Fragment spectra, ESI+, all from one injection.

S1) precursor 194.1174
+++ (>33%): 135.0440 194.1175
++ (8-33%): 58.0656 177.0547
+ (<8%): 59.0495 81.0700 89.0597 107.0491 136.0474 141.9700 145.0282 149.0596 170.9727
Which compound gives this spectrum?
Ion formula C11H16NO2+; adduct and structure open. tR 158 s.
Candidates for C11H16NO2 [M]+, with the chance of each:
(4-carboxyphenyl)methyl-trimethylazanium, C[N+](C)(C)Cc1ccc(C(=O)O)cc1, p=0.15
something else, p=0.85
Peak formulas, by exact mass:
194.1175: C11H16NO2+ (precursor)
135.0440: C8H7O2+
59.0495: C3H7O+
58.0656: C3H8N+

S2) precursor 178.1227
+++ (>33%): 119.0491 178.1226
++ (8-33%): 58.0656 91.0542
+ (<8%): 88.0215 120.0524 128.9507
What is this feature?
Ion formula C11H16NO+; adduct and structure open. Likely class: Benzene and substituted derivatives. tR 160 s.
Candidates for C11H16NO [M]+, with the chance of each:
(3-formylphenyl)methyl-trimethylazanium, C[N+](C)(C)Cc1cccc(C=O)c1, p=0.34
(2-formylphenyl)methyl-trimethylazanium, C[N+](C)(C)Cc1ccccc1C=O, p=0.27
trimethyl(phenacyl)azanium, C[N+](C)(C)CC(=O)c1ccccc1, p=0.16
(4-formylphenyl)methyl-trimethylazanium, C[N+](C)(C)Cc1ccc(C=O)cc1, p=0.04
something else, p=0.19
Peak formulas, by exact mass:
178.1226: C11H16NO+ (precursor)
119.0491: C8H7O+
91.0542: C7H7+
58.0656: C3H8N+

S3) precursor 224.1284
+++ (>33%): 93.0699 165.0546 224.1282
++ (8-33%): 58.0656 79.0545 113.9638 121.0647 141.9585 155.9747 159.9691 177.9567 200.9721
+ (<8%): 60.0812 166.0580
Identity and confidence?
Ion formula C12H18NO3+; adduct and structure open. tR 163 s.
Peak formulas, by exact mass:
224.1282: C12H18NO3+ (precursor)
165.0546: C9H9O3+
121.0647: C8H9O+
93.0699: C7H9+
79.0545: C6H7+
60.0812: C3H10N+
58.0656: C3H8N+

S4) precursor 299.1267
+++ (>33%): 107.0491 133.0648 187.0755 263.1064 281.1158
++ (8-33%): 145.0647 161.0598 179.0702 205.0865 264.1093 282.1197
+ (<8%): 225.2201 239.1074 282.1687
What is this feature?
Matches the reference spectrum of Enterolactone. Formula C18H18O4, ion [M+H]+, structure O=C1OCC(Cc2cccc(O)c2)C1Cc1cccc(O)c1. (Lignans, neolignans and related compounds > Furanoid lignans). tR 164 s.
Peak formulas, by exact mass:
281.1158: C18H17O3+
263.1064: C18H15O2+
239.1074: C16H15O2+
205.0865: C12H13O3+
187.0755: C12H11O2+
179.0702: C10H11O3+
161.0598: C10H9O2+
145.0647: C10H9O+
133.0648: C9H9O+
107.0491: C7H7O+

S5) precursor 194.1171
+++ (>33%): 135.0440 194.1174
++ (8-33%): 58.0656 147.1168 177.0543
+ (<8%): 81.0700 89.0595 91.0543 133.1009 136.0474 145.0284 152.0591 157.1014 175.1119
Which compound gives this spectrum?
Ion formula C11H16NO2+; adduct and structure open. tR 169 s.
Candidates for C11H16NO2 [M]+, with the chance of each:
(4-carboxyphenyl)methyl-trimethylazanium, C[N+](C)(C)Cc1ccc(C(=O)O)cc1, p=0.15
something else, p=0.85
Peak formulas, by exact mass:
194.1174: C11H16NO2+ (precursor)
135.0440: C8H7O2+
133.1009: C10H13+
91.0543: C7H7+
81.0700: C6H9+
58.0656: C3H8N+

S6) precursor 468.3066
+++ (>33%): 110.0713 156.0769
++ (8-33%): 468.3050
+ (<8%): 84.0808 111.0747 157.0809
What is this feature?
Ion formula C24H42N3O6+; adduct and structure open. Likely class: Carboxylic acids and derivatives. tR 171 s.
Peak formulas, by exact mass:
468.3050: C24H42N3O6+ (precursor)
156.0769: C6H10N3O2+
110.0713: C5H8N3+
84.0808: C5H10N+

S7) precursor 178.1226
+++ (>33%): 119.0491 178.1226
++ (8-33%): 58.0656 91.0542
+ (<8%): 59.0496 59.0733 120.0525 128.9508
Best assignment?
Ion formula C11H16NO+; adduct and structure open. Likely class: Benzene and substituted derivatives. tR 171 s.
Candidates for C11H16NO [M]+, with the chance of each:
(3-formylphenyl)methyl-trimethylazanium, C[N+](C)(C)Cc1cccc(C=O)c1, p=0.34
(2-formylphenyl)methyl-trimethylazanium, C[N+](C)(C)Cc1ccccc1C=O, p=0.27
trimethyl(phenacyl)azanium, C[N+](C)(C)CC(=O)c1ccccc1, p=0.16
(4-formylphenyl)methyl-trimethylazanium, C[N+](C)(C)Cc1ccc(C=O)cc1, p=0.04
something else, p=0.19
Peak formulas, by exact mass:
178.1226: C11H16NO+ (precursor)
119.0491: C8H7O+
91.0542: C7H7+
59.0496: C3H7O+
58.0656: C3H8N+

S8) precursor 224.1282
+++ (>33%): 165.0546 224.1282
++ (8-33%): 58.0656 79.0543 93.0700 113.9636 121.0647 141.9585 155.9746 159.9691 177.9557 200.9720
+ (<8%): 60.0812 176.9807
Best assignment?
Ion formula C12H18NO3+; adduct and structure open. tR 174 s.
Peak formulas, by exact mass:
224.1282: C12H18NO3+ (precursor)
165.0546: C9H9O3+
121.0647: C8H9O+
93.0700: C7H9+
79.0543: C6H7+
60.0812: C3H10N+
58.0656: C3H8N+

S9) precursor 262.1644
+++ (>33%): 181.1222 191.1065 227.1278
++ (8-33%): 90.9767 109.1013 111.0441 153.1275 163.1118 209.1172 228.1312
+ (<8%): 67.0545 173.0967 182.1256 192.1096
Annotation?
Likely formula C12H20O5 ([M+NH4]+, ion C12H24NO5+). tR 179 s.
Candidates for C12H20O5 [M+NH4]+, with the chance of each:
4-Oxododecanedioic acid, O=C(O)CCCCCCCC(=O)CCC(=O)O, p=0.30
6-Oxododecanedioic acid, O=C(O)CCCCCC(=O)CCCCC(=O)O, p=0.04
something else, p=0.66
Peak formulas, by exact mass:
227.1278: C12H19O4+
209.1172: C12H17O3+
191.1065: C12H15O2+
181.1222: C11H17O2+
173.0967: C12H13O+
163.1118: C11H15O+
153.1275: C10H17O+
111.0441: C6H7O2+
109.1013: C8H13+
67.0545: C5H7+

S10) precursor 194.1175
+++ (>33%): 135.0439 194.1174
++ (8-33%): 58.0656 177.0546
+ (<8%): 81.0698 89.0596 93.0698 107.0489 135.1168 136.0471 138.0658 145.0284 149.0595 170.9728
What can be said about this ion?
Ion formula C11H16NO2+; adduct and structure open. tR 181 s.
Candidates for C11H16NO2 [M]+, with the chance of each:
(4-carboxyphenyl)methyl-trimethylazanium, C[N+](C)(C)Cc1ccc(C(=O)O)cc1, p=0.15
something else, p=0.85
Peak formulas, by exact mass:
194.1174: C11H16NO2+ (precursor)
149.0595: C9H9O2+
135.1168: C10H15+
135.0439: C8H7O2+
107.0489: C7H7O+
93.0698: C7H9+
81.0698: C6H9+
58.0656: C3H8N+

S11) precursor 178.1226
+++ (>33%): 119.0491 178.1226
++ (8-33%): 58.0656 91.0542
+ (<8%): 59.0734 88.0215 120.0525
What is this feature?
Ion formula C11H16NO+; adduct and structure open. Likely class: Benzene and substituted derivatives. tR 182 s.
Candidates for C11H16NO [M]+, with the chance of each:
(3-formylphenyl)methyl-trimethylazanium, C[N+](C)(C)Cc1cccc(C=O)c1, p=0.34
(2-formylphenyl)methyl-trimethylazanium, C[N+](C)(C)Cc1ccccc1C=O, p=0.27
trimethyl(phenacyl)azanium, C[N+](C)(C)CC(=O)c1ccccc1, p=0.16
(4-formylphenyl)methyl-trimethylazanium, C[N+](C)(C)Cc1ccc(C=O)cc1, p=0.04
something else, p=0.19
Peak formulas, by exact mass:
178.1226: C11H16NO+ (precursor)
119.0491: C8H7O+
91.0542: C7H7+
58.0656: C3H8N+

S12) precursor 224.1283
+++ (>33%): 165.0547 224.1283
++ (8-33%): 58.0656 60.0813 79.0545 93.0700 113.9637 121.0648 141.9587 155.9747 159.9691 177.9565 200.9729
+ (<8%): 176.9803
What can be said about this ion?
Ion formula C12H18NO3+; adduct and structure open. tR 189 s.
Peak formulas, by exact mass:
224.1283: C12H18NO3+ (precursor)
165.0547: C9H9O3+
121.0648: C8H9O+
93.0700: C7H9+
79.0545: C6H7+
60.0813: C3H10N+
58.0656: C3H8N+

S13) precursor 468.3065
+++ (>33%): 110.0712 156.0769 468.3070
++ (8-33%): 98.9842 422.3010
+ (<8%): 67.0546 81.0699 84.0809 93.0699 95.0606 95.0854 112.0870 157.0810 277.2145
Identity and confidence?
Likely formula C24H41N3O6 ([M+H]+, ion C24H42N3O6+). Likely class: Carboxylic acids and derivatives. tR 191 s.
Peak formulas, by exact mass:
468.3070: C24H42N3O6+ (precursor)
422.3010: C23H40N3O4+
156.0769: C6H10N3O2+
112.0870: C5H10N3+
110.0712: C5H8N3+
95.0606: C5H7N2+
93.0699: C7H9+
84.0809: C5H10N+
81.0699: C6H9+

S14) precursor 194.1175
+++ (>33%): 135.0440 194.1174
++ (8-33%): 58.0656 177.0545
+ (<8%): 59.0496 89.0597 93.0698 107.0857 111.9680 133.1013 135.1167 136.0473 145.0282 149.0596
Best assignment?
Ion formula C11H16NO2+; adduct and structure open. tR 193 s.
Candidates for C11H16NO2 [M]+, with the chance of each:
(4-carboxyphenyl)methyl-trimethylazanium, C[N+](C)(C)Cc1ccc(C(=O)O)cc1, p=0.15
something else, p=0.85
Peak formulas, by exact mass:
194.1174: C11H16NO2+ (precursor)
149.0596: C9H9O2+
135.1167: C10H15+
135.0440: C8H7O2+
133.1013: C10H13+
93.0698: C7H9+
58.0656: C3H8N+

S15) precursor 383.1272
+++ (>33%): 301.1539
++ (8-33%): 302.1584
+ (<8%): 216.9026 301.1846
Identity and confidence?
Unassigned. tR 193 s.

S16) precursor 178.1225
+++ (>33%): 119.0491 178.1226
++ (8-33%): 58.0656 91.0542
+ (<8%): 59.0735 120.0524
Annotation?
Ion formula C11H16NO+; adduct and structure open. Likely class: Benzene and substituted derivatives. tR 193 s.
Candidates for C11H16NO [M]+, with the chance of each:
(3-formylphenyl)methyl-trimethylazanium, C[N+](C)(C)Cc1cccc(C=O)c1, p=0.34
(2-formylphenyl)methyl-trimethylazanium, C[N+](C)(C)Cc1ccccc1C=O, p=0.27
trimethyl(phenacyl)azanium, C[N+](C)(C)CC(=O)c1ccccc1, p=0.16
(4-formylphenyl)methyl-trimethylazanium, C[N+](C)(C)Cc1ccc(C=O)cc1, p=0.04
something else, p=0.19
Peak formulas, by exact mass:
178.1226: C11H16NO+ (precursor)
119.0491: C8H7O+
91.0542: C7H7+
58.0656: C3H8N+

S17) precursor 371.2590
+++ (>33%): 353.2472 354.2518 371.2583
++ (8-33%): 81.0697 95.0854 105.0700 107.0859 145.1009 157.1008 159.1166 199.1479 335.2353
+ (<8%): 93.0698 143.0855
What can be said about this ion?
Ion formula C24H35O3+; adduct and structure open. Likely class: Steroids and steroid derivatives. tR 201 s.
Peak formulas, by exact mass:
371.2583: C24H35O3+ (precursor)
353.2472: C24H33O2+
335.2353: C24H31O+
199.1479: C15H19+
159.1166: C12H15+
157.1008: C12H13+
145.1009: C11H13+
143.0855: C11H11+
107.0859: C8H11+
105.0700: C8H9+
95.0854: C7H11+
93.0698: C7H9+
81.0697: C6H9+

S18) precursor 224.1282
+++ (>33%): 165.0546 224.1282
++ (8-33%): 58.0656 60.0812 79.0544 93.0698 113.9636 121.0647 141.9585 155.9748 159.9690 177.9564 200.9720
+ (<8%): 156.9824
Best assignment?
Ion formula C12H18NO3+; adduct and structure open. tR 202 s.
Peak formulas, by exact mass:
224.1282: C12H18NO3+ (precursor)
165.0546: C9H9O3+
121.0647: C8H9O+
93.0698: C7H9+
79.0544: C6H7+
60.0812: C3H10N+
58.0656: C3H8N+

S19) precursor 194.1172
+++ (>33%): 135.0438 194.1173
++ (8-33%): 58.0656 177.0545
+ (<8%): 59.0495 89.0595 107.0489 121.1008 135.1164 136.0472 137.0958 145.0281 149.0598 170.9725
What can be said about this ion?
Ion formula C11H16NO2+; adduct and structure open. tR 204 s.
Candidates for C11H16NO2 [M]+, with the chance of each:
(4-carboxyphenyl)methyl-trimethylazanium, C[N+](C)(C)Cc1ccc(C(=O)O)cc1, p=0.15
something else, p=0.85
Peak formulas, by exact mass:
194.1173: C11H16NO2+ (precursor)
149.0598: C9H9O2+
137.0958: C9H13O+
135.1164: C10H15+
135.0438: C8H7O2+
121.1008: C9H13+
58.0656: C3H8N+

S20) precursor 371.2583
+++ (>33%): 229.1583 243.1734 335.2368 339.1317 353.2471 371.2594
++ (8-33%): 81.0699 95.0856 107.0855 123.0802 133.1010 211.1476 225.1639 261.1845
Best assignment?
Ion formula C24H35O3+; adduct and structure open. Likely class: Steroids and steroid derivatives. Possibly formed in the source. tR 211 s.
Peak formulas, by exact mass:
371.2594: C24H35O3+ (precursor)
353.2471: C24H33O2+
335.2368: C24H31O+
261.1845: C17H25O2+
243.1734: C17H23O+
229.1583: C16H21O+
225.1639: C17H21+
211.1476: C16H19+
133.1010: C10H13+
123.0802: C8H11O+
107.0855: C8H11+
95.0856: C7H11+
81.0699: C6H9+

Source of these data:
Organism or sample type: Mus musculus
Instrument: Q Exactive
Study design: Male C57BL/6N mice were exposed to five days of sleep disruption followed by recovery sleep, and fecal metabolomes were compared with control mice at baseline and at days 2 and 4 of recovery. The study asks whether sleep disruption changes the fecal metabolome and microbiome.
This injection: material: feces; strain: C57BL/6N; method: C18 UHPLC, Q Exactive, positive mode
Title: Mouse Sleep Disruption Study and Intervation
